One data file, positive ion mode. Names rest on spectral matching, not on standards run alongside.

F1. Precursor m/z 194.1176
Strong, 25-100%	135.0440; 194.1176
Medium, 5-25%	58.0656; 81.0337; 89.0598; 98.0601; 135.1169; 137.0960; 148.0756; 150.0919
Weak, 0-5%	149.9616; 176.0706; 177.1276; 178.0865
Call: Ion formula C11H16NO2+; adduct and structure open. Eluted at 3.4 min.
Candidates for C11H15NO2 [M+H]+, with the chance of each: 1,3-Benzodioxolylbutanamine, CCC(N)Cc1ccc2c(c1)OCO2 (16%); 3,4-Methylenedioxy-N-methylamphetamine (MDMA), CNC(C)Cc1ccc2c(c1)OCO2 (5%); Butyl 4-aminobenzoate, CCCCOC(=O)c1ccc(N)cc1 (3%); none of these (76%)
Annotated peaks: m/z 58.0656 C3H8N+ loss of C8H8O2; m/z 81.0337 C5H5O+ loss of C6H11NO; m/z 98.0601 C5H8NO+ loss of C6H8O; m/z 135.0440 C8H7O2+ loss of C3H9N; m/z 135.1169 C10H15+ loss of CHNO2; m/z 137.0960 C9H13O+ loss of C2H3NO; m/z 148.0756 C9H10NO+ loss of C2H6O; m/z 150.0919 C9H12NO+ loss of C2H4O; m/z 178.0865 C10H12NO2+ loss of CH4; m/z 194.1176 precursor

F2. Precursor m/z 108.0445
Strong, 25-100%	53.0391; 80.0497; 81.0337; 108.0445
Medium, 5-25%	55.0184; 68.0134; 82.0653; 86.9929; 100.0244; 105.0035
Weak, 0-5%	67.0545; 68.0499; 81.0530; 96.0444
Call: Ion formula C6H6NO+; adduct and structure open. Eluted at 3.6 min.
Candidates, with the chance of each: 3-amino-4-hydroxycyclohexa-2,5-dien-1-one, NC1=CC(=O)C=CC1O as [M+H-H2O]+ (9%); Pyridine-3-carbaldehyde, O=Cc1cccnc1 as [M+H]+ (5%); none of these (86%)
Annotated peaks: m/z 53.0391 C4H5+ loss of C2HNO; m/z 55.0184 C3H3O+ loss of C3H3N; m/z 68.0134 C3H2NO+ loss of C3H4; m/z 80.0497 C5H6N+ loss of CO; m/z 81.0337 C5H5O+ loss of HCN; m/z 108.0445 precursor

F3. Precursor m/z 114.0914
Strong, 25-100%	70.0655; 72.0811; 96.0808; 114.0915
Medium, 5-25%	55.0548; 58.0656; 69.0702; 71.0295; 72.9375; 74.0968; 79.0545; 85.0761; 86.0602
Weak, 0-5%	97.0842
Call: Ion formula C6H12NO+; adduct and structure open. Eluted at 4.0 min.
Annotated peaks: m/z 55.0548 C4H7+ loss of C2H5NO; m/z 58.0656 C3H8N+ loss of C3H4O; m/z 69.0702 C5H9+ loss of CH3NO; m/z 70.0655 C4H8N+ loss of C2H4O; m/z 72.0811 C4H10N+ loss of C2H2O; m/z 79.0545 C6H7+ loss of H2O + NH3; m/z 86.0602 C4H8NO+ loss of C2H4; m/z 96.0808 C6H10N+ loss of H2O; m/z 114.0915 precursor

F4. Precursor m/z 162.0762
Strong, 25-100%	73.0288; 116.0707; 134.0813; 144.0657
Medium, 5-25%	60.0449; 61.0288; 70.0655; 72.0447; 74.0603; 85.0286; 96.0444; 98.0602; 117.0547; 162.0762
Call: Ion formula C6H12NO4+; adduct and structure open. Eluted at 3.9 min.
Annotated peaks: m/z 60.0449 C2H6NO+ loss of C4H6O3; m/z 61.0288 C2H5O2+ loss of C4H7NO2; m/z 70.0655 C4H8N+ loss of C2H4O4; m/z 72.0447 C3H6NO+ loss of C3H6O3; m/z 73.0288 C3H5O2+ loss of C3H7NO2; m/z 74.0603 C3H8NO+ loss of C3H4O3; m/z 85.0286 C4H5O2+ loss of C2H7NO2; m/z 96.0444 C5H6NO+ loss of CH6O3; m/z 98.0602 C5H8NO+ loss of CH2O2 + H2O; m/z 116.0707 C5H10NO2+ loss of CH2O2; m/z 117.0547 C5H9O3+ loss of CH3NO; m/z 134.0813 C5H12NO3+ loss of CO; m/z 144.0657 C6H10NO3+ loss of H2O; m/z 162.0762 precursor

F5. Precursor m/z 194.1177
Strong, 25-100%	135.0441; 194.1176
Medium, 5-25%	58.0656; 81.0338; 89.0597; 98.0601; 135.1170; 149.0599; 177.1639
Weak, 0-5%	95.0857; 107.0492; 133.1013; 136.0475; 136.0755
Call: Ion formula C11H16NO2+; adduct and structure open. Eluted at 3.9 min.
Candidates, with the chance of each: (3-carboxyphenyl)methyl-trimethylazanium, C[N+](C)(C)Cc1cccc(C(=O)O)c1 as [M]+ (22%); (4-carboxyphenyl)methyl-trimethylazanium, C[N+](C)(C)Cc1ccc(C(=O)O)cc1 as [M]+ (17%); 1,3-Benzodioxolylbutanamine, CCC(N)Cc1ccc2c(c1)OCO2 as [M+H]+ (11%); C[N+](C)(C)CC(=O)c1ccc(O)cc1 as [M]+ (in silico) (3%); none of these (47%)
Annotated peaks: m/z 58.0656 C3H8N+ loss of C8H8O2; m/z 81.0338 C5H5O+ loss of C6H11NO; m/z 95.0857 C7H11+ loss of C4H5NO2; m/z 98.0601 C5H8NO+ loss of C6H8O; m/z 107.0492 C7H7O+ loss of C4H9NO; m/z 133.1013 C10H13+ loss of CH3NO2; m/z 135.0441 C8H7O2+ loss of C3H9N; m/z 135.1170 C10H15+ loss of CHNO2; m/z 136.0755 C8H10NO+ loss of C3H6O; m/z 149.0599 C9H9O2+ loss of C2H7N; m/z 194.1176 precursor

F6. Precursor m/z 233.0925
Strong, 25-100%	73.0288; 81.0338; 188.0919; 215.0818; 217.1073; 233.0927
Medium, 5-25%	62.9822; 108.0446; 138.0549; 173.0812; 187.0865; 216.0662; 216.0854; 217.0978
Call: Ion formula C12H13N2O3+; adduct and structure open. Eluted at 4.0 min.
Annotated peaks: m/z 73.0288 C3H5O2+ loss of C9H8N2O; m/z 81.0338 C5H5O+ loss of C7H8N2O2; m/z 108.0446 C6H6NO+ loss of C6H7NO2; m/z 138.0549 C7H8NO2+ loss of C5H5NO; m/z 187.0865 C11H11N2O+ loss of CH2O2; m/z 215.0818 C12H11N2O2+ loss of H2O; m/z 216.0662 C12H10NO3+ loss of NH3; m/z 233.0927 precursor

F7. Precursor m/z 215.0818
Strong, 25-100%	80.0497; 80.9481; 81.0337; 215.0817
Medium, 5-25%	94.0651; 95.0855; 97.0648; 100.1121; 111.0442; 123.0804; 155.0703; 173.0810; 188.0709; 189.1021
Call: Ion formula C12H11N2O2+; adduct and structure open. Eluted at 3.3 min.
Annotated peaks: m/z 80.0497 C5H6N+ loss of C7H5NO2; m/z 81.0337 C5H5O+ loss of C7H6N2O; m/z 94.0651 C6H8N+ loss of C6H3NO2; m/z 111.0442 C6H7O2+ loss of C6H4N2; m/z 188.0709 C11H10NO2+ loss of HCN; m/z 215.0817 precursor

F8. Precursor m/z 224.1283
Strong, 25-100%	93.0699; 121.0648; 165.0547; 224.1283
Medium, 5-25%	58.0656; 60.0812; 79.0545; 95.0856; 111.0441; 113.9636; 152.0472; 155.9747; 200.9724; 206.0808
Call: Ion formula C12H18NO3+; adduct and structure open. Eluted at 3.3 min.
Annotated peaks: m/z 58.0656 C3H8N+ loss of C9H10O3; m/z 60.0812 C3H10N+ loss of C9H8O3; m/z 79.0545 C6H7+ loss of C6H11NO3; m/z 93.0699 C7H9+ loss of C5H9NO3; m/z 95.0856 C7H11+ loss of C5H7NO3; m/z 111.0441 C6H7O2+ loss of C6H11NO; m/z 121.0648 C8H9O+ loss of C4H9NO2; m/z 152.0472 C8H8O3+•; m/z 165.0547 C9H9O3+ loss of C3H9N; m/z 224.1283 precursor

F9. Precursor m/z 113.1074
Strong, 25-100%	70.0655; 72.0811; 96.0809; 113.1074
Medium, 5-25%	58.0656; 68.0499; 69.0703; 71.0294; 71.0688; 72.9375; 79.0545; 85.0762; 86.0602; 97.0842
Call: Ion formula C6H13N2+; adduct and structure open. Eluted at 4.0 min.
Annotated peaks: m/z 58.0656 C3H8N+ loss of C3H5N; m/z 68.0499 C4H6N+ loss of C2H7N; m/z 69.0703 C5H9+ loss of CH4N2; m/z 70.0655 C4H8N+ loss of C2H5N; m/z 72.0811 C4H10N+ loss of C2H3N; m/z 85.0762 C4H9N2+ loss of C2H4; m/z 96.0809 C6H10N+ loss of NH3; m/z 113.1074 precursor

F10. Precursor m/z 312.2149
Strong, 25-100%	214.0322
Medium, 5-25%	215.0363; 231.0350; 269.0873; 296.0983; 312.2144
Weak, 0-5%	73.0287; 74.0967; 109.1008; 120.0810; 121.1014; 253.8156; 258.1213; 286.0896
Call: No confident match or formula. Eluted at 3.8 min.

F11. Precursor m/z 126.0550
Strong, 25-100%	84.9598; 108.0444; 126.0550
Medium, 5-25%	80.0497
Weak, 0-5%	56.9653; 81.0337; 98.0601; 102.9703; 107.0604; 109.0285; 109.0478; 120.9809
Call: Likely formula C6H7NO2 ([M+H]+, ion C6H8NO2+). Class: Phenols. Eluted at 3.6 min.
Candidates for C6H7NO2 [M+H]+, with the chance of each: 4-aminobenzene-1,3-diol, Nc1ccc(O)cc1O (11%); 4-Aminocatechol, Nc1ccc(O)c(O)c1 (11%); 3-aminobenzene-1,2-diol, Nc1cccc(O)c1O (7%); 2-aminobenzene-1,3-diol, Nc1c(O)cccc1O (5%); aminohydroquinone, Nc1cc(O)ccc1O (4%); none of these (62%)
Annotated peaks: m/z 80.0497 C5H6N+ loss of CH2O2; m/z 81.0337 C5H5O+ loss of CH3NO; m/z 108.0444 C6H6NO+ loss of H2O; m/z 109.0285 C6H5O2+ loss of NH3; m/z 126.0550 precursor

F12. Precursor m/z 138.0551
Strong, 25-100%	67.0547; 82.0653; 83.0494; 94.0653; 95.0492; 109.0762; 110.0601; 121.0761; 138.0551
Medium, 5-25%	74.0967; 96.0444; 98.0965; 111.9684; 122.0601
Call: Ion formula C7H8NO2+; adduct and structure open. Eluted at 3.5 min.
Annotated peaks: m/z 67.0547 C5H7+ loss of C2HNO2; m/z 82.0653 C5H8N+ loss of C2O2; m/z 83.0494 C5H7O+ loss of C2HNO; m/z 94.0653 C6H8N+ loss of CO2; m/z 95.0492 C6H7O+ loss of HNCO; m/z 96.0444 C5H6NO+ loss of C2H2O; m/z 110.0601 C6H8NO+ loss of CO; m/z 138.0551 precursor

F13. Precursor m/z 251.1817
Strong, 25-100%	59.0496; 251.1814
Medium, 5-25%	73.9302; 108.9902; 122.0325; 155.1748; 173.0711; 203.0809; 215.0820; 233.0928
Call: Unknown. Eluted at 4.0 min.

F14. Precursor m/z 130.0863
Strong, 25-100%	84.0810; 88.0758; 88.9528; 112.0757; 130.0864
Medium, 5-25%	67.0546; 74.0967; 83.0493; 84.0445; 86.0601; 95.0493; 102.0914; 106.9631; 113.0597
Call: Ion formula C6H12NO2+; adduct and structure open. Possibly formed in the source. Eluted at 3.5 min.
Annotated peaks: m/z 67.0546 C5H7+ loss of CH5NO2; m/z 74.0967 C4H12N+ loss of C2O2; m/z 83.0493 C5H7O+ loss of CH5NO; m/z 84.0445 C4H6NO+ loss of C2H6O; m/z 84.0810 C5H10N+ loss of CH2O2; m/z 86.0601 C4H8NO+ loss of C2H4O; m/z 88.0758 C4H10NO+ loss of C2H2O; m/z 95.0493 C6H7O+ loss of H2O + NH3; m/z 102.0914 C5H12NO+ loss of CO; m/z 112.0757 C6H10NO+ loss of H2O; m/z 113.0597 C6H9O2+ loss of NH3; m/z 130.0864 precursor

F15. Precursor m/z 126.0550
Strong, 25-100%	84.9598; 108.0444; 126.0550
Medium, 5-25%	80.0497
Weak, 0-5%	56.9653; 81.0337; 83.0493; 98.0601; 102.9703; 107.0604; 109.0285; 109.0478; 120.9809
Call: Likely formula C6H7NO2 ([M+H]+, ion C6H8NO2+). Class: Phenols. Eluted at 3.7 min.
Candidates for C6H7NO2 [M+H]+, with the chance of each: 4-aminobenzene-1,3-diol, Nc1ccc(O)cc1O (11%); 4-Aminocatechol, Nc1ccc(O)c(O)c1 (11%); 3-aminobenzene-1,2-diol, Nc1cccc(O)c1O (7%); 2-aminobenzene-1,3-diol, Nc1c(O)cccc1O (5%); aminohydroquinone, Nc1cc(O)ccc1O (4%); none of these (62%)
Annotated peaks: m/z 80.0497 C5H6N+ loss of CH2O2; m/z 81.0337 C5H5O+ loss of CH3NO; m/z 108.0444 C6H6NO+ loss of H2O; m/z 109.0285 C6H5O2+ loss of NH3; m/z 126.0550 precursor

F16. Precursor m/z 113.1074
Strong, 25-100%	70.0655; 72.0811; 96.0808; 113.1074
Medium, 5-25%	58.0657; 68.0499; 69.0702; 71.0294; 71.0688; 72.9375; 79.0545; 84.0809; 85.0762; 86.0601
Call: Ion formula C6H13N2+; adduct and structure open. Eluted at 3.8 min.
Annotated peaks: m/z 58.0657 C3H8N+ loss of C3H5N; m/z 68.0499 C4H6N+ loss of C2H7N; m/z 69.0702 C5H9+ loss of CH4N2; m/z 70.0655 C4H8N+ loss of C2H5N; m/z 72.0811 C4H10N+ loss of C2H3N; m/z 84.0809 C5H10N+ loss of CH3N; m/z 85.0762 C4H9N2+ loss of C2H4; m/z 96.0808 C6H10N+ loss of NH3; m/z 113.1074 precursor

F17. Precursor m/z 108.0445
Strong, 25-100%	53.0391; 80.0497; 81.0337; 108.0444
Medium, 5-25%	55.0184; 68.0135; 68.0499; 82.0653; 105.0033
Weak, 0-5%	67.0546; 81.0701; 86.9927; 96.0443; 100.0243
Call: Ion formula C6H6NO+; adduct and structure open. Eluted at 3.7 min.
Annotated peaks: m/z 53.0391 C4H5+ loss of C2HNO; m/z 55.0184 C3H3O+ loss of C3H3N; m/z 68.0135 C3H2NO+ loss of C3H4; m/z 80.0497 C5H6N+ loss of CO; m/z 81.0337 C5H5O+ loss of HCN; m/z 108.0444 precursor

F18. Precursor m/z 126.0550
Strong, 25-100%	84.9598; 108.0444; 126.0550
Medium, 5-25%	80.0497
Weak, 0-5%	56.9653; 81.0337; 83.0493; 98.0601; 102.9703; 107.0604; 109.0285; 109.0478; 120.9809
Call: Likely formula C6H7NO2 ([M+H]+, ion C6H8NO2+). Class: Phenols. Eluted at 4.1 min.
Candidates for C6H7NO2 [M+H]+, with the chance of each: 4-aminobenzene-1,3-diol, Nc1ccc(O)cc1O (11%); 4-Aminocatechol, Nc1ccc(O)c(O)c1 (11%); 3-aminobenzene-1,2-diol, Nc1cccc(O)c1O (7%); 2-aminobenzene-1,3-diol, Nc1c(O)cccc1O (5%); aminohydroquinone, Nc1cc(O)ccc1O (4%); none of these (62%)
Annotated peaks: m/z 80.0497 C5H6N+ loss of CH2O2; m/z 81.0337 C5H5O+ loss of CH3NO; m/z 108.0444 C6H6NO+ loss of H2O; m/z 109.0285 C6H5O2+ loss of NH3; m/z 126.0550 precursor

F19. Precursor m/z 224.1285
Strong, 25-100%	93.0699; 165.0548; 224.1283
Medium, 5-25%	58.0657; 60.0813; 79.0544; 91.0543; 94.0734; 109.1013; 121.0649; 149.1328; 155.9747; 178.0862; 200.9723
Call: Ion formula C12H18NO3+; adduct and structure open. Eluted at 3.7 min.
Annotated peaks: m/z 58.0657 C3H8N+ loss of C9H10O3; m/z 60.0813 C3H10N+ loss of C9H8O3; m/z 79.0544 C6H7+ loss of C6H11NO3; m/z 91.0543 C7H7+ loss of C5H11NO3; m/z 93.0699 C7H9+ loss of C5H9NO3; m/z 109.1013 C8H13+ loss of C4H5NO3; m/z 121.0649 C8H9O+ loss of C4H9NO2; m/z 149.1328 C11H17+ loss of CHNO3; m/z 165.0548 C9H9O3+ loss of C3H9N; m/z 178.0862 C10H12NO2+ loss of C2H6O; m/z 224.1283 precursor

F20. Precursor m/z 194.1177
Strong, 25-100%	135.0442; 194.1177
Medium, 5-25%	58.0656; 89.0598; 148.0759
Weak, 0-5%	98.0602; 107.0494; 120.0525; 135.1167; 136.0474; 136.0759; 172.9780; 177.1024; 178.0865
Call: Ion formula C11H16NO2+; adduct and structure open. Eluted at 3.8 min.
Candidates, with the chance of each: (3-carboxyphenyl)methyl-trimethylazanium, C[N+](C)(C)Cc1cccc(C(=O)O)c1 as [M]+ (22%); (4-carboxyphenyl)methyl-trimethylazanium, C[N+](C)(C)Cc1ccc(C(=O)O)cc1 as [M]+ (17%); 1,3-Benzodioxolylbutanamine, CCC(N)Cc1ccc2c(c1)OCO2 as [M+H]+ (11%); C[N+](C)(C)CC(=O)c1ccc(O)cc1 as [M]+ (in silico) (3%); none of these (47%)
Annotated peaks: m/z 58.0656 C3H8N+ loss of C8H8O2; m/z 98.0602 C5H8NO+ loss of C6H8O; m/z 107.0494 C7H7O+ loss of C4H9NO; m/z 135.0442 C8H7O2+ loss of C3H9N; m/z 135.1167 C10H15+ loss of CHNO2; m/z 136.0759 C8H10NO+ loss of C3H6O; m/z 148.0759 C9H10NO+ loss of C2H6O; m/z 178.0865 C10H12NO2+ loss of CH4; m/z 194.1177 precursor

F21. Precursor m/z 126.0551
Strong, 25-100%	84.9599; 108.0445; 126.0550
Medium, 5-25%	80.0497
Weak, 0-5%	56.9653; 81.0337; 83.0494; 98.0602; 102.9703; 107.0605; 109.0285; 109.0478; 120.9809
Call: Likely formula C6H7NO2 ([M+H]+, ion C6H8NO2+). Class: Phenols. Eluted at 3.9 min.
Candidates for C6H7NO2 [M+H]+, with the chance of each: 4-aminobenzene-1,3-diol, Nc1ccc(O)cc1O (11%); 4-Aminocatechol, Nc1ccc(O)c(O)c1 (11%); 3-aminobenzene-1,2-diol, Nc1cccc(O)c1O (7%); 2-aminobenzene-1,3-diol, Nc1c(O)cccc1O (5%); aminohydroquinone, Nc1cc(O)ccc1O (4%); none of these (62%)
Annotated peaks: m/z 80.0497 C5H6N+ loss of CH2O2; m/z 81.0337 C5H5O+ loss of CH3NO; m/z 108.0445 C6H6NO+ loss of H2O; m/z 109.0285 C6H5O2+ loss of NH3; m/z 126.0550 precursor

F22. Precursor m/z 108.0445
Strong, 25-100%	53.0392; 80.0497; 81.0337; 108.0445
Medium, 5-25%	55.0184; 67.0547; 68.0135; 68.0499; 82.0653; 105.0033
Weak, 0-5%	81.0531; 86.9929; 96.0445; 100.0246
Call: Ion formula C6H6NO+; adduct and structure open. Eluted at 3.9 min.
Candidates, with the chance of each: 3-amino-4-hydroxycyclohexa-2,5-dien-1-one, NC1=CC(=O)C=CC1O as [M+H-H2O]+ (9%); Pyridine-3-carbaldehyde, O=Cc1cccnc1 as [M+H]+ (5%); none of these (86%)
Annotated peaks: m/z 53.0392 C4H5+ loss of C2HNO; m/z 55.0184 C3H3O+ loss of C3H3N; m/z 68.0135 C3H2NO+ loss of C3H4; m/z 80.0497 C5H6N+ loss of CO; m/z 81.0337 C5H5O+ loss of HCN; m/z 108.0445 precursor

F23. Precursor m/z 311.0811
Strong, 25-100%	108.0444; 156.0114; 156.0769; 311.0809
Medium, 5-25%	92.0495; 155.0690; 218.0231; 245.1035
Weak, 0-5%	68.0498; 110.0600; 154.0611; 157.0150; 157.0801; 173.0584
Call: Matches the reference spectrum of Sulfadimethoxine. Formula C12H14N4O4S, ion [M+H]+, structure COc1cc(NS(=O)(=O)c2ccc(N)cc2)nc(OC)n1. Could also be Sulfadoxine (COc1ncnc(NS(=O)(=O)c2ccc(N)cc2)c1OC). Belongs to Benzenoids / Benzene and substituted derivatives. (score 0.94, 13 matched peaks). Eluted at 3.3 min.
Annotated peaks: m/z 92.0495 C6H6N+; m/z 108.0444 C6H6NO+; m/z 110.0600 C6H8NO+; m/z 154.0611 C6H8N3O2+ loss of C6H7NO2S; m/z 156.0114 C6H6NO2S+ loss of C6H9N3O2; m/z 156.0769 C6H10N3O2+ loss of C6H5NO2S; m/z 218.0231 C6H8N3O4S+ loss of C6H7N; m/z 245.1035 C12H13N4O2+ loss of H2O2S; m/z 311.0809 precursor

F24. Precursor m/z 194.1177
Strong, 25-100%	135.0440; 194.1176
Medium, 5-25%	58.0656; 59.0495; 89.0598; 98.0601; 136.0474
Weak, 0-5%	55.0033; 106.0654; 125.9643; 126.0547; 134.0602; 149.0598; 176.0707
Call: Ion formula C11H16NO2+; adduct and structure open. Eluted at 3.6 min.
Candidates, with the chance of each: (3-carboxyphenyl)methyl-trimethylazanium, C[N+](C)(C)Cc1cccc(C(=O)O)c1 as [M]+ (21%); (4-carboxyphenyl)methyl-trimethylazanium, C[N+](C)(C)Cc1ccc(C(=O)O)cc1 as [M]+ (15%); 1,3-Benzodioxolylbutanamine, CCC(N)Cc1ccc2c(c1)OCO2 as [M+H]+ (8%); C[N+](C)(C)Cc1ccc2c(c1)OCO2 as [M]+ (in silico) (3%); none of these (53%)
Annotated peaks: m/z 58.0656 C3H8N+ loss of C8H8O2; m/z 59.0495 C3H7O+ loss of C8H9NO; m/z 98.0601 C5H8NO+ loss of C6H8O; m/z 106.0654 C7H8N+ loss of C4H8O2; m/z 126.0547 C6H8NO2+ loss of C5H8; m/z 134.0602 C8H8NO+ loss of C3H8O; m/z 135.0440 C8H7O2+ loss of C3H9N; m/z 149.0598 C9H9O2+ loss of C2H7N; m/z 194.1176 precursor

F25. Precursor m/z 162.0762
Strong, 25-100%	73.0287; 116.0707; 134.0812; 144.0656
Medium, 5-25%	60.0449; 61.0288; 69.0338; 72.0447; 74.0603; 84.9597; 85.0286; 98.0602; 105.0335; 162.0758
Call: Ion formula C6H12NO4+; adduct and structure open. Eluted at 3.7 min.
Annotated peaks: m/z 60.0449 C2H6NO+ loss of C4H6O3; m/z 61.0288 C2H5O2+ loss of C4H7NO2; m/z 69.0338 C4H5O+ loss of C2H7NO3; m/z 72.0447 C3H6NO+ loss of C3H6O3; m/z 73.0287 C3H5O2+ loss of C3H7NO2; m/z 74.0603 C3H8NO+ loss of C3H4O3; m/z 85.0286 C4H5O2+ loss of C2H7NO2; m/z 98.0602 C5H8NO+ loss of CH2O2 + H2O; m/z 116.0707 C5H10NO2+ loss of CH2O2; m/z 134.0812 C5H12NO3+ loss of CO; m/z 144.0656 C6H10NO3+ loss of H2O; m/z 162.0758 precursor

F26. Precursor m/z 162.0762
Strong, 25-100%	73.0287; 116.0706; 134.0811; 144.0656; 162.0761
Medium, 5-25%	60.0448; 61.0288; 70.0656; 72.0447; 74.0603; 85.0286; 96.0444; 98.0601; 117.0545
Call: Ion formula C6H12NO4+; adduct and structure open. Eluted at 3.5 min.
Annotated peaks: m/z 60.0448 C2H6NO+ loss of C4H6O3; m/z 61.0288 C2H5O2+ loss of C4H7NO2; m/z 70.0656 C4H8N+ loss of C2H4O4; m/z 72.0447 C3H6NO+ loss of C3H6O3; m/z 73.0287 C3H5O2+ loss of C3H7NO2; m/z 74.0603 C3H8NO+ loss of C3H4O3; m/z 85.0286 C4H5O2+ loss of C2H7NO2; m/z 96.0444 C5H6NO+ loss of CH6O3; m/z 98.0601 C5H8NO+ loss of CH2O2 + H2O; m/z 116.0706 C5H10NO2+ loss of CH2O2; m/z 117.0545 C5H9O3+ loss of CH3NO; m/z 134.0811 C5H12NO3+ loss of CO; m/z 144.0656 C6H10NO3+ loss of H2O; m/z 162.0761 precursor

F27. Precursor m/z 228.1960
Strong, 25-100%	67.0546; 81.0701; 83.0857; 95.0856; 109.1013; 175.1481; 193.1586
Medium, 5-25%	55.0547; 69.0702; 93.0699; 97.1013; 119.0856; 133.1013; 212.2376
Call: Ion formula C13H26NO2+; adduct and structure open. Class: Fatty Acyls. Eluted at 4.1 min.
Annotated peaks: m/z 55.0547 C4H7+ loss of C9H19NO2; m/z 67.0546 C5H7+ loss of C8H19NO2; m/z 69.0702 C5H9+ loss of C8H17NO2; m/z 81.0701 C6H9+ loss of C7H17NO2; m/z 83.0857 C6H11+ loss of C7H15NO2; m/z 93.0699 C7H9+ loss of C6H17NO2; m/z 95.0856 C7H11+ loss of C6H15NO2; m/z 97.1013 C7H13+ loss of C6H13NO2; m/z 109.1013 C8H13+ loss of C5H13NO2; m/z 119.0856 C9H11+ loss of C4H15NO2; m/z 133.1013 C10H13+ loss of C3H13NO2; m/z 175.1481 C13H19+ loss of 2 H2O + NH3; m/z 193.1586 C13H21O+ loss of H2O + NH3

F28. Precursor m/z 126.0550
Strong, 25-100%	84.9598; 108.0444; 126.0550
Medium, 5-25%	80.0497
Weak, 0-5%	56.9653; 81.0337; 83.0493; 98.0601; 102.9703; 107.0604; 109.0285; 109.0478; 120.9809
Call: Likely formula C6H7NO2 ([M+H]+, ion C6H8NO2+). Class: Phenols. Eluted at 3.4 min.
Candidates for C6H7NO2 [M+H]+, with the chance of each: 4-aminobenzene-1,3-diol, Nc1ccc(O)cc1O (11%); 4-Aminocatechol, Nc1ccc(O)c(O)c1 (11%); 3-aminobenzene-1,2-diol, Nc1cccc(O)c1O (7%); 2-aminobenzene-1,3-diol, Nc1c(O)cccc1O (5%); aminohydroquinone, Nc1cc(O)ccc1O (4%); none of these (62%)
Annotated peaks: m/z 80.0497 C5H6N+ loss of CH2O2; m/z 81.0337 C5H5O+ loss of CH3NO; m/z 108.0444 C6H6NO+ loss of H2O; m/z 109.0285 C6H5O2+ loss of NH3; m/z 126.0550 precursor

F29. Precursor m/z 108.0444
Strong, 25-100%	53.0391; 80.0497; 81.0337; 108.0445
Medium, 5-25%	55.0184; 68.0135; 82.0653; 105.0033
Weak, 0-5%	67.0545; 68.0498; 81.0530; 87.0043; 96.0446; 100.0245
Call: Ion formula C6H6NO+; adduct and structure open. Eluted at 3.4 min.
Candidates, with the chance of each: 3-amino-4-hydroxycyclohexa-2,5-dien-1-one, NC1=CC(=O)C=CC1O as [M+H-H2O]+ (18%); Pyridine-3-carbaldehyde, O=Cc1cccnc1 as [M+H]+ (5%); none of these (77%)
Annotated peaks: m/z 53.0391 C4H5+ loss of C2HNO; m/z 55.0184 C3H3O+ loss of C3H3N; m/z 68.0135 C3H2NO+ loss of C3H4; m/z 80.0497 C5H6N+ loss of CO; m/z 81.0337 C5H5O+ loss of HCN; m/z 108.0445 precursor

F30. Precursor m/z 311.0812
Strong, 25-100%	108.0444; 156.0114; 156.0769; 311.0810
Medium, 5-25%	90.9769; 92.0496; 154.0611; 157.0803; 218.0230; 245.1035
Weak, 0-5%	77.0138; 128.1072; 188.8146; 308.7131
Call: C12H14N4O4S, seen as [M+H]+. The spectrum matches Sulfadimethoxine, COc1cc(NS(=O)(=O)c2ccc(N)cc2)nc(OC)n1 (MSI level 2). Could also be Sulfadoxine (COc1ncnc(NS(=O)(=O)c2ccc(N)cc2)c1OC). (Benzene and substituted derivatives). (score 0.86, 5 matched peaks). Eluted at 3.5 min.
Annotated peaks: m/z 108.0444 C6H6NO+; m/z 156.0114 C6H6NO2S+ loss of C6H9N3O2; m/z 156.0769 C6H10N3O2+ loss of C6H5NO2S; m/z 218.0230 C6H8N3O4S+ loss of C6H7N; m/z 245.1035 C12H13N4O2+ loss of H2O2S; m/z 311.0810 precursor

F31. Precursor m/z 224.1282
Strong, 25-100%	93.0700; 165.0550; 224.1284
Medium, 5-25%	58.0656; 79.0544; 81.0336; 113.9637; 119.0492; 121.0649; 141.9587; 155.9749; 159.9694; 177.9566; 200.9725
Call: Ion formula C12H18NO3+; adduct and structure open. Eluted at 3.9 min.
Annotated peaks: m/z 58.0656 C3H8N+ loss of C9H10O3; m/z 79.0544 C6H7+ loss of C6H11NO3; m/z 81.0336 C5H5O+ loss of C7H13NO2; m/z 93.0700 C7H9+ loss of C5H9NO3; m/z 119.0492 C8H7O+ loss of C4H11NO2; m/z 121.0649 C8H9O+ loss of C4H9NO2; m/z 165.0550 C9H9O3+ loss of C3H9N; m/z 224.1284 precursor

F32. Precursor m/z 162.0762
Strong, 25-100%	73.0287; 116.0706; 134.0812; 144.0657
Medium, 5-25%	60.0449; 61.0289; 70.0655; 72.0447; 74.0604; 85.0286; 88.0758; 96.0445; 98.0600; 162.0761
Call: Ion formula C6H12NO4+; adduct and structure open. Eluted at 4.0 min.
Annotated peaks: m/z 60.0449 C2H6NO+ loss of C4H6O3; m/z 61.0289 C2H5O2+ loss of C4H7NO2; m/z 70.0655 C4H8N+ loss of C2H4O4; m/z 72.0447 C3H6NO+ loss of C3H6O3; m/z 73.0287 C3H5O2+ loss of C3H7NO2; m/z 74.0604 C3H8NO+ loss of C3H4O3; m/z 85.0286 C4H5O2+ loss of C2H7NO2; m/z 88.0758 C4H10NO+ loss of C2H2O3; m/z 96.0445 C5H6NO+ loss of CH6O3; m/z 98.0600 C5H8NO+ loss of CH2O2 + H2O; m/z 116.0706 C5H10NO2+ loss of CH2O2; m/z 134.0812 C5H12NO3+ loss of CO; m/z 144.0657 C6H10NO3+ loss of H2O; m/z 162.0761 precursor

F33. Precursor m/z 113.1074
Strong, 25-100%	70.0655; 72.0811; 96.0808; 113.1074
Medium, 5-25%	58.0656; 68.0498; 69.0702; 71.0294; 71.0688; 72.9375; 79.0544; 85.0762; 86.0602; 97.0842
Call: Ion formula C6H13N2+; adduct and structure open. Eluted at 3.5 min.
Annotated peaks: m/z 58.0656 C3H8N+ loss of C3H5N; m/z 68.0498 C4H6N+ loss of C2H7N; m/z 69.0702 C5H9+ loss of CH4N2; m/z 70.0655 C4H8N+ loss of C2H5N; m/z 72.0811 C4H10N+ loss of C2H3N; m/z 85.0762 C4H9N2+ loss of C2H4; m/z 96.0808 C6H10N+ loss of NH3; m/z 113.1074 precursor

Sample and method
Species: Homo sapiens
Mass spectrometer: Q Exactive
Study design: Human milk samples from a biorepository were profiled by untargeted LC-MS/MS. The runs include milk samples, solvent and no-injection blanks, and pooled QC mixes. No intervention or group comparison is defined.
Material: human milk
Tags: Human milk, Breastmilk
